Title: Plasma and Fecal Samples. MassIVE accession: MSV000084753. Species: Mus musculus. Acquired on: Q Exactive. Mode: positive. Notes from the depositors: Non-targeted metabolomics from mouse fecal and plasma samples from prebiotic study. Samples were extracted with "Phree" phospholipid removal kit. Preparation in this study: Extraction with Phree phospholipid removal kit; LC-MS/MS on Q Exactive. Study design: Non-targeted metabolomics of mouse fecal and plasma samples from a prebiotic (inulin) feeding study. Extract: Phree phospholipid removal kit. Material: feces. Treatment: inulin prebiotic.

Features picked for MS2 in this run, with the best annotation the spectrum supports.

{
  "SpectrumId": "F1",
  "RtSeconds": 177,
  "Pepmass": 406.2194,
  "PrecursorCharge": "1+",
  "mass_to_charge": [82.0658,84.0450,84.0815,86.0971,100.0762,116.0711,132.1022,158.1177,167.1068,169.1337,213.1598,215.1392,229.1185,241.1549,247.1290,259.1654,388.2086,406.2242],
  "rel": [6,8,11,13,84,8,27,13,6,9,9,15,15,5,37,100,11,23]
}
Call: C17H32N3O8+; most likely C17H31N3O8 as [M+H]+. No structure assigned.
Fragment ions: 406.2242: C17H32N3O8+ (precursor); 388.2086: C17H30N3O7+ (H2O lost); 259.1654: C12H23N2O4+ (C5H9NO4 lost); 247.1290: C10H19N2O5+ (C7H13NO3 lost); 241.1549: C12H21N2O3+ (C5H11NO5 lost); 229.1185: C10H17N2O4+ (C7H15NO4 lost); 215.1392: C10H19N2O3+ (C7H13NO5 lost); 213.1598: C11H21N2O2+ (C6H11NO6 lost); 169.1337: C9H17N2O+; 167.1068: C10H15O2+; 158.1177: C8H16NO2+; 132.1022: C6H14NO2+; 116.0711: C5H10NO2+; 100.0762: C5H10NO+; 86.0971: C5H12N+; 84.0815: C5H10N+; 84.0450: C4H6NO+; 82.0658: C5H8N+

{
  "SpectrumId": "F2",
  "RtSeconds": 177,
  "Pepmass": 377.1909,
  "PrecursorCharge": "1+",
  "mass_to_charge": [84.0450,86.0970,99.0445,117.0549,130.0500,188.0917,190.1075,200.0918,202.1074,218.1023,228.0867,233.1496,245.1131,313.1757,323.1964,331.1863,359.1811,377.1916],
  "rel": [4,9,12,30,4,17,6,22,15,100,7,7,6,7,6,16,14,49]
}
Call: C16H29N2O8+; most likely C16H28N2O8 as [M+H]+. No structure assigned.
Fragment ions: 377.1916: C16H29N2O8+ (precursor); 359.1811: C16H27N2O7+ (H2O lost); 331.1863: C15H27N2O6+ (CH2O2 lost); 313.1757: C15H25N2O5+ (CH2O2 + H2O lost); 245.1131: C10H17N2O5+ (C6H12O3 lost); 233.1496: C10H21N2O4+ (C6H8O4 lost); 228.0867: C10H14NO5+ (C6H15NO3 lost); 218.1023: C9H16NO5+ (C7H13NO3 lost); 202.1074: C9H16NO4+ (C7H13NO4 lost); 200.0918: C9H14NO4+ (C7H15NO4 lost); 190.1075: C8H16NO4+ (C8H13NO4 lost); 188.0917: C8H14NO4+ (C8H15NO4 lost); 130.0500: C5H8NO3+; 117.0549: C5H9O3+; 99.0445: C5H7O2+; 86.0970: C5H12N+

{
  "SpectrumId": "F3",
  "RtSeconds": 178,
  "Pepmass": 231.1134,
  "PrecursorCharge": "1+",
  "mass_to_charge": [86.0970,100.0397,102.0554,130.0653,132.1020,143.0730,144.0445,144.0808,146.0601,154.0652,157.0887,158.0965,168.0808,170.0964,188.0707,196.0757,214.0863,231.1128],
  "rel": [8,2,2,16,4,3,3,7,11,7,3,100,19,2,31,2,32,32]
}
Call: Putatively Tetrahydroharman-3-carboxylic acid (C13H14N2O2, [M+H]+): c12[nH]c3ccccc3c1CC(C(=O)O)NC2C.
Fragment ions: 231.1128: C13H15N2O2+ (precursor); 214.0863: C13H12NO2+ (NH3 lost); 196.0757: C13H10NO+ (H2O + NH3 lost); 188.0707: C11H10NO2+ (C2H5N lost); 170.0964: C12H12N+ (CH3NO2 lost); 168.0808: C12H10N+ (CH5NO2 lost); 158.0965: C11H12N+ (C2H3NO2 lost); 154.0652: C11H8N+ (C2H7NO2 lost); 146.0601: C9H8NO+ (C4H7NO lost); 144.0808: C10H10N+ (C3H5NO2 lost); 130.0653: C9H8N+ indolylmethyl (quinolinium); 102.0554: C4H8NO2+ (C9H7N lost)

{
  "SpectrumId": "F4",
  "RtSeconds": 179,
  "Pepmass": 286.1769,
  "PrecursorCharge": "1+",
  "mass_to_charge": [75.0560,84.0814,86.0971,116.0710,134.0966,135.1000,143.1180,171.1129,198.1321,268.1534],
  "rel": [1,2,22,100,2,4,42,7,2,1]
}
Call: C13H24N3O4+; most likely C13H23N3O4 as [M+H]+. No structure assigned.
Fragment ions: 171.1129: C8H15N2O2+ (C5H9NO2 lost); 143.1180: C7H15N2O+ (C6H9NO3 lost); 116.0710: C5H10NO2+ (C8H14N2O2 lost); 86.0971: C5H12N+
Candidates for C13H23N3O4 [M+H]+, with the chance of each: Gly-Leu-Pro, CC(C)CC(NC(=O)CN)C(=O)N1CCCC1C(=O)O (0.14); Ala-Val-Pro, CC(N)C(=O)NC(C(=O)N1CCCC1C(=O)O)C(C)C (0.09); Gly-Ile-Pro, CCC(C)C(NC(=O)CN)C(=O)N1CCCC1C(=O)O (0.06); CC(C)CC(N)C(=O)NCC(=O)N1CCCC1C(=O)O (0.06); Val-Ala-Pro, CC(NC(=O)C(N)C(C)C)C(=O)N1CCCC1C(=O)O (0.03); something else (0.62)

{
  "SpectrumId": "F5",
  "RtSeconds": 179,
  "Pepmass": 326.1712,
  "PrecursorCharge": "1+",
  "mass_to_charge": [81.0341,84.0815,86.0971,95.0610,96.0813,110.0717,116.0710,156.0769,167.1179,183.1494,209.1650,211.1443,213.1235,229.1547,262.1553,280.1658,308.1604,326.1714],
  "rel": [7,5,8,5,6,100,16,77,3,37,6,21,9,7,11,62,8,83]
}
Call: C15H24N3O5+; most likely C15H23N3O5 as [M+H]+. No structure assigned.
Fragment ions: 326.1714: C15H24N3O5+ (precursor); 308.1604: C15H22N3O4+ (H2O lost); 280.1658: C14H22N3O3+ (CH2O2 lost); 262.1553: C14H20N3O2+ (CH2O2 + H2O lost); 229.1547: C11H21N2O3+ (C4H3NO2 lost); 213.1235: C10H17N2O3+ (C5H7NO2 lost); 211.1443: C11H19N2O2+ (C4H5NO3 lost); 209.1650: C12H21N2O+ (C3H3NO4 lost); 183.1494: C10H19N2O+ (C5H5NO4 lost); 156.0769: C6H10N3O2+ (C9H14O3 lost); 116.0710: C5H10NO2+; 110.0717: C5H8N3+; 96.0813: C6H10N+; 95.0610: C5H7N2+; 86.0971: C5H12N+; 84.0815: C5H10N+; 81.0341: C5H5O+
Candidates for C15H23N3O5 [M+H]+, with the chance of each: O=C(O)CCCCCCCC(=O)NC(Cc1cnc[nH]1)C(=O)O (in silico) (0.19); something else (0.81)

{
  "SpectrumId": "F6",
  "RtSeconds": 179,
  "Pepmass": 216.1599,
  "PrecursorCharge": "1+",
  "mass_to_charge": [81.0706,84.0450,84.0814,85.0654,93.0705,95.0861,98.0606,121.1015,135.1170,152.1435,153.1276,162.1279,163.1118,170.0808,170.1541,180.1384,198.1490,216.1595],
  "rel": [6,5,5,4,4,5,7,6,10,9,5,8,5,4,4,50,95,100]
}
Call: Composition C11H22NO3+; not identified further.
Fragment ions: 216.1595: C11H22NO3+ (precursor); 198.1490: C11H20NO2+ (H2O lost); 180.1384: C11H18NO+ (2 H2O lost); 170.1541: C10H20NO+ (CH2O2 lost); 163.1118: C11H15O+ (2 H2O + NH3 lost); 162.1279: C11H16N+ (3 H2O lost); 153.1276: C10H17O+ (CH5NO2 lost); 152.1435: C10H18N+ (CH2O2 + H2O lost); 135.1170: C10H15+ (CH7NO3 lost); 121.1015: C9H13+ (C2H9NO3 lost); 98.0606: C5H8NO+ (C6H14O2 lost); 95.0861: C7H11+ (C4H11NO3 lost); 93.0705: C7H9+ (C4H13NO3 lost); 85.0654: C5H9O+ (C6H13NO2 lost); 84.0814: C5H10N+ (C6H12O3 lost); 84.0450: C4H6NO+ (C7H16O2 lost); 81.0706: C6H9+ (C5H13NO3 lost)

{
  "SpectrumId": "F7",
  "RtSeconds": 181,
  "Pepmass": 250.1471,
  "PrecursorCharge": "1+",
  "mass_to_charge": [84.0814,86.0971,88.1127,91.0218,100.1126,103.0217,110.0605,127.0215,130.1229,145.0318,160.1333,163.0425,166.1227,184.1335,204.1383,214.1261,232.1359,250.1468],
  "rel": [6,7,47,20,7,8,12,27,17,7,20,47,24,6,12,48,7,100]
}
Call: Formula C11H23NO3S ([M+H]+), rings plus double bonds: 1. No structure assigned.
Fragment ions: 250.1468: C11H24NO3S+ (precursor); 214.1261: C11H20NOS+ (2 H2O lost); 184.1335: C10H18NO2+ (CH6OS lost); 166.1227: C10H16NO+ (CH8O2S lost); 163.0425: C6H11O3S+ (C5H13N lost); 160.1333: C8H18NO2+ (C3H6OS lost); 130.1229: C7H16NO+ (C4H8O2S lost); 127.0215: C6H7OS+ (C5H17NO2 lost); 110.0605: C6H8NO+ (C5H16O2S lost); 103.0217: C4H7OS+ (C7H17NO2 lost); 100.1126: C6H14N+ (C5H10O3S lost); 91.0218: C3H7OS+ (C8H17NO2 lost); 88.1127: C5H14N+ (C6H10O3S lost); 86.0971: C5H12N+ (C6H12O3S lost); 84.0814: C5H10N+ (C6H14O3S lost)

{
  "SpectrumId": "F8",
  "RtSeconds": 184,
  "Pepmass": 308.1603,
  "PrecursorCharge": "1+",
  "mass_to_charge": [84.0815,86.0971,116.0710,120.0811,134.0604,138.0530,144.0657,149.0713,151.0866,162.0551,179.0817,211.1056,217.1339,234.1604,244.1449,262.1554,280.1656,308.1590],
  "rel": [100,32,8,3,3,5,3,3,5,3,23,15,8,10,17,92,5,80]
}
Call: Unknown.

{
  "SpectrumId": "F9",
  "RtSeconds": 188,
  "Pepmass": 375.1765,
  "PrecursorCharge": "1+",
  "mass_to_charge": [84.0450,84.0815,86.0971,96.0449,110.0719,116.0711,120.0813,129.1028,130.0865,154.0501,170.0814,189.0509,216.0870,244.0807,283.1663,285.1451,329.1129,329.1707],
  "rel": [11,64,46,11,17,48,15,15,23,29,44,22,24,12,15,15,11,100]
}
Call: Composition C16H27N2O8+; not identified further.
Fragment ions: 329.1707: C15H25N2O6+ (CH2O2 lost); 285.1451: C13H21N2O5+ (C3H6O3 lost); 283.1663: C14H23N2O4+ (C2H4O4 lost); 216.0870: C9H14NO5+ (C7H13NO3 lost); 189.0509: C6H9N2O5+ (C10H18O3 lost); 170.0814: C8H12NO3+; 154.0501: C7H8NO3+; 130.0865: C6H12NO2+; 129.1028: C6H13N2O+; 120.0813: C8H10N+; 116.0711: C5H10NO2+; 96.0449: C5H6NO+; 86.0971: C5H12N+; 84.0815: C5H10N+; 84.0450: C4H6NO+

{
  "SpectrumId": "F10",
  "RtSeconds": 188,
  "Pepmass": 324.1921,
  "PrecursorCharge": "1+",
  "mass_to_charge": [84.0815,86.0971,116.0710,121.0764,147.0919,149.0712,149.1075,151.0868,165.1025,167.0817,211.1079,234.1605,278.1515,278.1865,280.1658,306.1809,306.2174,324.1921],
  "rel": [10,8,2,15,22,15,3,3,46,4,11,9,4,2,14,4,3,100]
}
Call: C16H26N3O4+; most likely C16H25N3O4 as [M+H]+. No structure assigned. Likely class: Carboxylic acids and derivatives.
Fragment ions: 324.1921: C16H26N3O4+ (precursor); 306.1809: C16H24N3O3+ (H2O lost); 280.1658: C14H22N3O3+ (C2H4O lost); 278.1865: C15H24N3O2+ (CH2O2 lost); 278.1515: C14H20N3O3+ (C2H6O lost); 234.1605: C13H20N3O+ (C3H6O3 lost); 211.1079: C10H15N2O3+ (C6H11NO lost); 167.0817: C8H11N2O2+ (C8H15NO2 lost); 165.1025: C9H13N2O+ (C7H13NO3 lost); 151.0868: C8H11N2O+ (C8H15NO3 lost); 149.1075: C9H13N2+ (C7H13NO4 lost); 149.0712: C8H9N2O+ (C8H17NO3 lost); 147.0919: C9H11N2+ (C7H15NO4 lost); 121.0764: C7H9N2+; 116.0710: C5H10NO2+; 86.0971: C5H12N+; 84.0815: C5H10N+

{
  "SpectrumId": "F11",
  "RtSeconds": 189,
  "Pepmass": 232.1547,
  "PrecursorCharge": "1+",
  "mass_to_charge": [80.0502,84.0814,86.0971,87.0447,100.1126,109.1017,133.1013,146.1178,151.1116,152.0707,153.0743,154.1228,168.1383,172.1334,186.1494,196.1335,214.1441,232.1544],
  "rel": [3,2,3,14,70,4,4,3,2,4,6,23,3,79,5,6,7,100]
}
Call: Composition C11H22NO4+; not identified further.
Fragment ions: 232.1544: C11H22NO4+ (precursor); 214.1441: C11H20NO3+ (H2O lost); 196.1335: C11H18NO2+ (2 H2O lost); 186.1494: C10H20NO2+ (CH2O2 lost); 172.1334: C9H18NO2+ (C2H4O2 lost); 168.1383: C10H18NO+ (CH2O2 + H2O lost); 154.1228: C9H16NO+ (C2H6O3 lost); 152.0707: C8H10NO2+ (C3H12O2 lost); 146.1178: C7H16NO2+ (C4H6O2 lost); 133.1013: C10H13+ (CH9NO4 lost); 109.1017: C8H13+ (C3H9NO4 lost); 100.1126: C6H14N+ (C5H8O4 lost); 87.0447: C4H7O2+ (C7H15NO2 lost); 80.0502: C5H6N+ (C6H16O4 lost)

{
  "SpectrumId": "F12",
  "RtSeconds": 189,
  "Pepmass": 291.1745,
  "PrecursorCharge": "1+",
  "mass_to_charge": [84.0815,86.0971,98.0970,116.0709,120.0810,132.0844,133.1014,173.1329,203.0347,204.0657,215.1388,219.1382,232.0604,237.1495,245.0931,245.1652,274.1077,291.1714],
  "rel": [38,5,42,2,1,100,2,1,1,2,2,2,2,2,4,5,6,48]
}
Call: Level 3: related to the [M+H]+ ion of Met-Leu, CSCCC(N)C(=O)NC(CC(C)C)C(=O)O, with +C2H4 (+28.0313 Da). Ion C13H27N2O3S+, neutral C13H26N2O3S. The formula is firmer than the structure.
Fragment ions: 291.1714: C13H27N2O3S+ (precursor); 215.1388: C10H19N2O3+ (C3H8S lost); 132.0844: C6H14NS+ (C7H13NO3 lost); 120.0810: C8H10N+ (C5H17NO3S lost); 116.0709: C5H10NO2+ (C8H17NOS lost); 98.0970: C6H12N+ (C7H15NO3S lost); 86.0971: C5H12N+; 84.0815: C5H10N+

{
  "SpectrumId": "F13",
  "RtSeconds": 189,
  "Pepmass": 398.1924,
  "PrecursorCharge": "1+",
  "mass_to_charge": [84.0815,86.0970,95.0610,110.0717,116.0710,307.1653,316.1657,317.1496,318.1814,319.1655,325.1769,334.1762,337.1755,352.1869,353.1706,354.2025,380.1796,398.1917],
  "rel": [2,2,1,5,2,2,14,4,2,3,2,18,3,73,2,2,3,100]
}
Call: Ion formula probably C18H28N3O7+.
Fragment ions: 398.1917: C18H28N3O7+ (precursor); 352.1869: C17H26N3O5+ (CH2O2 lost); 334.1762: C17H24N3O4+ (CH2O2 + H2O lost); 319.1655: C17H23N2O4+ (CH5NO3 lost); 317.1496: C17H21N2O4+ (CH7NO3 lost); 316.1657: C17H22N3O3+ (CH6O4 lost); 110.0717: C5H8N3+

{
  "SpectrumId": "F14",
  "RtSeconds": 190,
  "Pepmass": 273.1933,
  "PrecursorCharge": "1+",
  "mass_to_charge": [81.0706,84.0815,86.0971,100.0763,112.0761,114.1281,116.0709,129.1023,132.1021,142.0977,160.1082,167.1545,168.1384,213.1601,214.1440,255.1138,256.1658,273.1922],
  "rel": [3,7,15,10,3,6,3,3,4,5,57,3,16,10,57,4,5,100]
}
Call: C12H25N4O3+; most likely C12H24N4O3 as [M+H]+. No structure assigned.
Fragment ions: 273.1922: C12H25N4O3+ (precursor); 256.1658: C12H22N3O3+ (NH3 lost); 214.1440: C11H20NO3+ (CH5N3 lost); 213.1601: C11H21N2O2+ (CH4N2O lost); 168.1384: C10H18NO+ (C2H7N3O2 lost); 167.1545: C10H19N2+ (C2H6N2O3 lost); 160.1082: C6H14N3O2+ (C6H11NO lost); 142.0977: C6H12N3O+ (C6H13NO2 lost); 132.1021: C6H14NO2+ (C6H11N3O lost); 129.1023: C6H13N2O+ (C6H12N2O2 lost); 116.0709: C5H10NO2+ (C7H15N3O lost); 114.1281: C7H16N+ (C5H9N3O3 lost); 112.0761: C6H10NO+ (C6H15N3O2 lost); 100.0763: C5H10NO+ (C7H15N3O2 lost); 86.0971: C5H12N+ (C7H13N3O3 lost); 84.0815: C5H10N+ (C7H15N3O3 lost); 81.0706: C6H9+ (C6H16N4O3 lost)
Candidates for C12H24N4O3 [M+H]+, with the chance of each: CCC(C)C(NC(=O)CCCCNC(=N)N)C(=O)O (in silico) (0.18); CC(C)CC(NC(=O)CCCCNC(=N)N)C(=O)O (in silico) (0.04); something else (0.78)

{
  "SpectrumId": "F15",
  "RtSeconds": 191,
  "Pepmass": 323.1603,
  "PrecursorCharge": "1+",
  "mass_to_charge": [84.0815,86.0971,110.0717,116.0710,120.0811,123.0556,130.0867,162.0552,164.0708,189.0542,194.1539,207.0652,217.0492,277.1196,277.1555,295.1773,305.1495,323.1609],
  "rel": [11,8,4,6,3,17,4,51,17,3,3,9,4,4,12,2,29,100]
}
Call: Ion formula probably C16H23N2O5+.
Fragment ions: 323.1609: C16H23N2O5+ (precursor); 305.1495: C16H21N2O4+ (H2O lost); 277.1555: C15H21N2O3+ (CH2O2 lost); 277.1196: C14H17N2O4+ (C2H6O lost); 207.0652: C11H11O4+ (C5H12N2O lost); 194.1539: C12H20NO+ (C4H3NO4 lost); 189.0542: C11H9O3+ (C5H14N2O2 lost); 164.0708: C9H10NO2+ (C7H13NO3 lost); 162.0552: C9H8NO2+ (C7H15NO3 lost); 130.0867: C6H12NO2+ (C10H11NO3 lost); 123.0556: C6H7N2O+; 120.0811: C8H10N+; 116.0710: C5H10NO2+; 86.0971: C5H12N+; 84.0815: C5H10N+

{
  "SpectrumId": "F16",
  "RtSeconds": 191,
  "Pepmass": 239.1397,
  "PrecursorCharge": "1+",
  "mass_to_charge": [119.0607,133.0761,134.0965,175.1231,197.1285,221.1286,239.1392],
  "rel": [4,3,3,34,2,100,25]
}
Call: C12H19N2O3+; most likely C12H18N2O3 as [M+H]+. No structure assigned.
Fragment ions: 239.1392: C12H19N2O3+ (precursor); 221.1286: C12H17N2O2+ (H2O lost); 175.1231: C11H15N2+ (CH2O2 + H2O lost)

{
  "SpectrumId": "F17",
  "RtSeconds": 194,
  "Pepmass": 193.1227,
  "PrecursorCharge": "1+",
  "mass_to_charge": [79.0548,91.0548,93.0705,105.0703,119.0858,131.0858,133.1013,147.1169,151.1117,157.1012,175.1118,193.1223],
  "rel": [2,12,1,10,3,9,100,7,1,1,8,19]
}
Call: Composition C12H17O2+; not identified further.
Fragment ions: 193.1223: C12H17O2+ (precursor); 175.1118: C12H15O+ (H2O lost); 147.1169: C11H15+ (CH2O2 lost); 133.1013: C10H13+ (C2H4O2 lost); 131.0858: C10H11+ (C2H6O2 lost); 105.0703: C8H9+ (C4H8O2 lost); 91.0548: C7H7+ (C5H10O2 lost)

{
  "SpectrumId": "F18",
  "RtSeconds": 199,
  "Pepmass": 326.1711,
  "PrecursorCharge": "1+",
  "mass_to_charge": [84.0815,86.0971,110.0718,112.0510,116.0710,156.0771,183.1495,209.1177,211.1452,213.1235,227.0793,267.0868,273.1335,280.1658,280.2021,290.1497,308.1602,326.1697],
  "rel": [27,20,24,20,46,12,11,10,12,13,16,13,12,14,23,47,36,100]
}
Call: Not annotated.

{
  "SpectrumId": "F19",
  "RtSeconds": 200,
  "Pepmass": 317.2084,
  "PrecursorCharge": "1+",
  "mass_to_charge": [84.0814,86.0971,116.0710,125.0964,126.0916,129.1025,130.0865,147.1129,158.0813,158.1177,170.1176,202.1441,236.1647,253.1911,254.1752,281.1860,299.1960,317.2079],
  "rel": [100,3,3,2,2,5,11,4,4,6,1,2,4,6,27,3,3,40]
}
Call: C15H29N2O5+; most likely C15H28N2O5 as [M+H]+. No structure assigned. Likely class: Carboxylic acids and derivatives.
Fragment ions: 317.2079: C15H29N2O5+ (precursor); 254.1752: C14H24NO3+ (CH5NO2 lost); 253.1911: C14H25N2O2+ (CH2O2 + H2O lost); 236.1647: C14H22NO2+ (CH7NO3 lost); 158.1177: C8H16NO2+ (C7H13NO3 lost); 130.0865: C6H12NO2+ (C9H17NO3 lost); 129.1025: C6H13N2O+ (C9H16O4 lost); 84.0814: C5H10N+
Candidates for C15H28N2O5 [M+H]+, with the chance of each: 9-[[(5S)-5-amino-5-carboxypentyl]amino]-9-oxononanoic acid, NC(CCCCNC(=O)CCCCCCCC(=O)O)C(=O)O (0.34); 9-[[(1S)-5-amino-1-carboxypentyl]amino]-9-oxononanoic acid, NCCCCC(NC(=O)CCCCCCCC(=O)O)C(=O)O (in silico) (0.13); something else (0.53)

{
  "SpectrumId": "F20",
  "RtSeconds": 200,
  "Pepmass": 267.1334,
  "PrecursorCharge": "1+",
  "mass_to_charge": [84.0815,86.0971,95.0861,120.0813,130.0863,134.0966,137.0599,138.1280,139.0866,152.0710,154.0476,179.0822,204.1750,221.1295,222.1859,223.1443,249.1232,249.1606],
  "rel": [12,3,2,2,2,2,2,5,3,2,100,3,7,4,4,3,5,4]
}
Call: Not annotated.

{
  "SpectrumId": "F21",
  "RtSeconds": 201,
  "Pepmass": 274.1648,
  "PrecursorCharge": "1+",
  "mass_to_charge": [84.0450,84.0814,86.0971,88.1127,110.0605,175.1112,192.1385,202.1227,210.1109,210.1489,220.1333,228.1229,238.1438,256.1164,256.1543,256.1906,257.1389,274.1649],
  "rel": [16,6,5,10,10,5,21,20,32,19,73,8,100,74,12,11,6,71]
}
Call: C13H24NO5+; most likely C13H23NO5 as [M+H]+. No structure assigned.
Fragment ions: 274.1649: C13H24NO5+ (precursor); 257.1389: C13H21O5+ (NH3 lost); 256.1543: C13H22NO4+ (H2O lost); 238.1438: C13H20NO3+ (2 H2O lost); 228.1229: C11H18NO4+ (C2H6O lost); 220.1333: C13H18NO2+ (3 H2O lost); 210.1489: C12H20NO2+ (CH2O2 + H2O lost); 202.1227: C13H16NO+ (H8O4 lost); 192.1385: C12H18NO+ (CH6O4 lost); 175.1112: C12H15O+ (CH9NO4 lost); 110.0605: C6H8NO+ (C7H16O4 lost); 88.1127: C5H14N+ (C8H10O5 lost); 86.0971: C5H12N+ (C8H12O5 lost); 84.0814: C5H10N+ (C8H14O5 lost); 84.0450: C4H6NO+ (C9H18O4 lost)
Candidates for C13H23NO5 [M+H]+, with the chance of each: NC(CCC(=O)O)C(=O)CCCCCCCC(=O)O (in silico) (0.15); something else (0.85)

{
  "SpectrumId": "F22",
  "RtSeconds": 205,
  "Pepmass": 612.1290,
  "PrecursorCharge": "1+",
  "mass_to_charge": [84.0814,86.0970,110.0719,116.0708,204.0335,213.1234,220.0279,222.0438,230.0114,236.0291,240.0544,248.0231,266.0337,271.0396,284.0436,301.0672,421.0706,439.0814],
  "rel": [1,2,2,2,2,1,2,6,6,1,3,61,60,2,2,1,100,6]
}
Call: No confident match or formula.

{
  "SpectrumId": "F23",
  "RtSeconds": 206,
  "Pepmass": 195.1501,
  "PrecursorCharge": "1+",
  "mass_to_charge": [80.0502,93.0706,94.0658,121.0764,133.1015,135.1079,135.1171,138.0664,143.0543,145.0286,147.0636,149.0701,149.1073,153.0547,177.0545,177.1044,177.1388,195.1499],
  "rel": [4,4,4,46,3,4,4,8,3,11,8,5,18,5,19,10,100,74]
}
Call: Composition C11H19N2O+; not identified further. Likely class: Pyridines and derivatives.
Fragment ions: 195.1499: C11H19N2O+ (precursor); 177.1388: C11H17N2+ (H2O lost); 149.1073: C9H13N2+ (C2H6O lost); 135.1171: C10H15+ (CH4N2O lost); 121.0764: C7H9N2+ (C4H10O lost); 94.0658: C6H8N+ (C5H11NO lost); 80.0502: C5H6N+ (C6H13NO lost)

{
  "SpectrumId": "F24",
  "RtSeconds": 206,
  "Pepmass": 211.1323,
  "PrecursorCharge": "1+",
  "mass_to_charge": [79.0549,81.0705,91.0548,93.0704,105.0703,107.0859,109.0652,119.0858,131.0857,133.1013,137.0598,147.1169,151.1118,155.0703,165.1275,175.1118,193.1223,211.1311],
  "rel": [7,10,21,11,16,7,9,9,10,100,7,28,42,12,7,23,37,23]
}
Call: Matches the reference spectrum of Jasmonic acid. Formula C12H18O3, ion [M+H]+, structure CCC=CCC1C(=O)CCC1CC(=O)O.
Fragment ions: 211.1311: C12H19O3+ (precursor); 193.1223: C12H17O2+ (H2O lost); 175.1118: C12H15O+ (2 H2O lost); 165.1275: C11H17O+ (CH2O2 lost); 155.0703: C8H11O3+ (*CC1C(=O)CCC1CC(=O)O); 151.1118: C10H15O+ (*C1CCC(=O)C1CC=CCC); 147.1169: C11H15+ (CH2O2 + H2O lost); 137.0598: C8H9O2+ (C4H10O lost); 133.1013: C10H13+ (C2H6O3 lost); 131.0857: C10H11+ (C2H8O3 lost); 119.0858: C9H11+ (C3H8O3 lost); 109.0652: C7H9O+ (C5H10O2 lost); 107.0859: C8H11+ (C4H8O3 lost); 105.0703: C8H9+ (C4H10O3 lost); 93.0704: C7H9+ (C5H10O3 lost); 91.0548: C7H7+ (C5H12O3 lost); 81.0705: C6H9+ (C6H10O3 lost); 79.0549: C6H7+ (C6H12O3 lost)

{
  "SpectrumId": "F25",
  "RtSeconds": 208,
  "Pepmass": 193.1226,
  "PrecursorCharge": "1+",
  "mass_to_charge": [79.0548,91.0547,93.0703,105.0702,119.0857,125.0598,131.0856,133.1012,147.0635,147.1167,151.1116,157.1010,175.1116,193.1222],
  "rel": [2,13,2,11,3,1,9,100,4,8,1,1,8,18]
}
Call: Composition C12H17O2+; not identified further.
Fragment ions: 193.1222: C12H17O2+ (precursor); 175.1116: C12H15O+ (H2O lost); 147.1167: C11H15+ (CH2O2 lost); 133.1012: C10H13+ (C2H4O2 lost); 131.0856: C10H11+ (C2H6O2 lost); 105.0702: C8H9+ (C4H8O2 lost); 91.0547: C7H7+ (C5H10O2 lost)

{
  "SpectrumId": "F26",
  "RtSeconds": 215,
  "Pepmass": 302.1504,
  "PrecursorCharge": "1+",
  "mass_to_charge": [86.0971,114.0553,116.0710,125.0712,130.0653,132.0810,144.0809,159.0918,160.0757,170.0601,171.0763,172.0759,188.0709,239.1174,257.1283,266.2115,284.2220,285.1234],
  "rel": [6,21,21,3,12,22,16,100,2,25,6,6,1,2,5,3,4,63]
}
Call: C16H19N3O3, [M+H]+: trp-pro or an isomer (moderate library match). [nH]1cc(CC(N)C(=O)N2CCCC2C(=O)O)c2ccccc12.
Fragment ions: 285.1234: C16H17N2O3+ (NH3 lost); 257.1283: C15H17N2O2+ (CH3NO lost); 170.0601: C11H8NO+ (C5H12N2O2 lost); 159.0918: C10H11N2+ (C6H9NO3 lost); 144.0809: C10H10N+ (C6H10N2O3 lost); 132.0810: C9H10N+ (C7H10N2O3 lost)

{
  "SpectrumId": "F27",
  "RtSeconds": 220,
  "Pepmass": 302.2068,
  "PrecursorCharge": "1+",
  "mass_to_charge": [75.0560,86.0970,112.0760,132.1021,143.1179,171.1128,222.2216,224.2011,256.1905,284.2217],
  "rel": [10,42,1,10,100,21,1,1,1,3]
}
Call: C14H28N3O4+; most likely C14H27N3O4 as [M+H]+. No structure assigned.
Fragment ions: 171.1128: C8H15N2O2+ (C6H13NO2 lost); 143.1179: C7H15N2O+ (C7H13NO3 lost); 132.1021: C6H14NO2+ (C8H14N2O2 lost); 86.0970: C5H12N+; 75.0560: C2H7N2O+
Candidates for C14H27N3O4 [M+H]+, with the chance of each: Gly-Ile-Ile, CCC(C)C(NC(=O)C(NC(=O)CN)C(C)CC)C(=O)O (0.17); Gly-Leu-Ile, CCC(C)C(NC(=O)C(CC(C)C)NC(=O)CN)C(=O)O (0.05); Gly-Ile-Leu, CCC(C)C(NC(=O)CN)C(=O)NC(CC(C)C)C(=O)O (0.04); something else (0.74)

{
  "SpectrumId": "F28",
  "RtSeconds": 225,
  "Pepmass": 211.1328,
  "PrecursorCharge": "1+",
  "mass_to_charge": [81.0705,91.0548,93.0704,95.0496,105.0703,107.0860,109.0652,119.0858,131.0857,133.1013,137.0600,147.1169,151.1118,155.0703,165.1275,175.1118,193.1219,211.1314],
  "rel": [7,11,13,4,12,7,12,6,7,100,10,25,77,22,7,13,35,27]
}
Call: Jasmonic acid, C12H18O3, [M+H]+, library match (level 2). SMILES CCC=CCC1C(=O)CCC1CC(=O)O.
Fragment ions: 211.1314: C12H19O3+ (precursor); 193.1219: C12H17O2+ (H2O lost); 175.1118: C12H15O+ (2 H2O lost); 165.1275: C11H17O+ (CH2O2 lost); 155.0703: C8H11O3+ (*CC1C(=O)CCC1CC(=O)O); 151.1118: C10H15O+ (*C1CCC(=O)C1CC=CCC); 147.1169: C11H15+ (CH2O2 + H2O lost); 137.0600: C8H9O2+ (C4H10O lost); 133.1013: C10H13+ (C2H6O3 lost); 131.0857: C10H11+ (C2H8O3 lost); 119.0858: C9H11+ (C3H8O3 lost); 109.0652: C7H9O+ (C5H10O2 lost); 107.0860: C8H11+ (C4H8O3 lost); 105.0703: C8H9+ (C4H10O3 lost); 95.0496: C6H7O+ (C6H12O2 lost); 93.0704: C7H9+ (C5H10O3 lost); 91.0548: C7H7+ (C5H12O3 lost); 81.0705: C6H9+ (C6H10O3 lost)

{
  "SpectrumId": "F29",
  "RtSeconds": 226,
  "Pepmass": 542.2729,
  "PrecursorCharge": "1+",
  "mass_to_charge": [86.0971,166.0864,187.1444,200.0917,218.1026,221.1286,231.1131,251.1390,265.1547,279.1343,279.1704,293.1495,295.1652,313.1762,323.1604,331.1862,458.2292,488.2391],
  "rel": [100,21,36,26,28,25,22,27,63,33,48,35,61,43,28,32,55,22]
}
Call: C25H40N3O10+; most likely C25H39N3O10 as [M+H]+. No structure assigned.
Fragment ions: 488.2391: C25H34N3O7+ (3 H2O lost); 458.2292: C24H32N3O6+ (CH8O4 lost); 331.1862: C15H27N2O6+; 323.1604: C16H23N2O5+; 313.1762: C15H25N2O5+; 295.1652: C15H23N2O4+; 293.1495: C15H21N2O4+; 279.1704: C15H23N2O3+; 279.1343: C14H19N2O4+; 265.1547: C14H21N2O3+; 251.1390: C13H19N2O3+; 231.1131: C13H15N2O2+; 221.1286: C12H17N2O2+; 218.1026: C9H16NO5+; 200.0917: C9H14NO4+; 187.1444: C9H19N2O2+; 166.0864: C9H12NO2+; 86.0971: C5H12N+
Candidates for C25H39N3O10 [M+H]+, with the chance of each: CC(C)CC(NC(=O)C(NCC(=O)C(O)C(O)C(O)CO)C(C)O)C(=O)NC(Cc1ccccc1)C(=O)O (in silico) (0.16); CCC(C)C(NC(=O)C(NCC(=O)C(O)C(O)C(O)CO)C(C)O)C(=O)NC(Cc1ccccc1)C(=O)O (in silico) (0.03); something else (0.81)
